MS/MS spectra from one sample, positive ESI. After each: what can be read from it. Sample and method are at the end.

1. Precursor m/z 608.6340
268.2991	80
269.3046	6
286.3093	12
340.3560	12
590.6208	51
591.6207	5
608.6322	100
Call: Ion C40H82NO2+, likely [M+H]+ of C40H81NO2; structure open. Confidence 0.83. Observed at 18.8 min.
Fragment ions: 268.2991: C18H38N+; 286.3093: C18H40NO+; 340.3560: C22H46NO+; 590.6208: C40H80NO+; 608.6322: C40H82NO2+ (precursor)
Ranked candidates for C40H81NO2 [M+H]+: N-[(2S,3R)-3-hydroxyoctadecan-2-yl]docosanamide, CCCCCCCCCCCCCCCCCCCCCC(=O)NC(C)C(O)CCCCCCCCCCCCCCC, p=30%; other, p=70%

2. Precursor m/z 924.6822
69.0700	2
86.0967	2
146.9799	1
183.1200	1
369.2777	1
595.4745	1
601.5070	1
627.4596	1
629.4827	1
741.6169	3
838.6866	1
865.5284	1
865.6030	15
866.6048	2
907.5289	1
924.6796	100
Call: Ion C54H96NNaO7P+, likely [M+Na]+ of C54H96NO7P; structure open. Confidence 0.92. Observed at 18.2 min.
Fragment ions: 69.0700: C5H9+; 86.0967: C5H12N+; 595.4745: C39H63O4+; 865.6030: C51H87NaO7P+; 924.6796: C54H96NNaO7P+ (precursor)

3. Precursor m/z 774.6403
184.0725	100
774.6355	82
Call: Ion C44H89NO7P+, likely [M+H]+ of C44H88NO7P; structure open. Likely class: Glycerophospholipids. Confidence 0.95. Observed at 16.3 min.
Fragment ions: 184.0725: C5H15NO4P+; 774.6355: C44H89NO7P+ (precursor)

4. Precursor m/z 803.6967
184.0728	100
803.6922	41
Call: Ion C46H96N2O6P+, likely [M+H]+ of C46H95N2O6P; structure open. Confidence 0.98. Observed at 17.9 min.
Fragment ions: 184.0728: C5H15NO4P+; 803.6922: C46H96N2O6P+ (precursor)

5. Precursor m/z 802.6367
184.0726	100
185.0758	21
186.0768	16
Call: [M+H]+ of PC 37:1, C45H88NO8P (rule-based lipid annotation). Observed at 16.2 min.
Fragment ions: 184.0726: C5H15NO4P+

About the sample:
Sample origin: Homo sapiens
Mass spectrometer: 6545 Q-TOF LC/MS
Study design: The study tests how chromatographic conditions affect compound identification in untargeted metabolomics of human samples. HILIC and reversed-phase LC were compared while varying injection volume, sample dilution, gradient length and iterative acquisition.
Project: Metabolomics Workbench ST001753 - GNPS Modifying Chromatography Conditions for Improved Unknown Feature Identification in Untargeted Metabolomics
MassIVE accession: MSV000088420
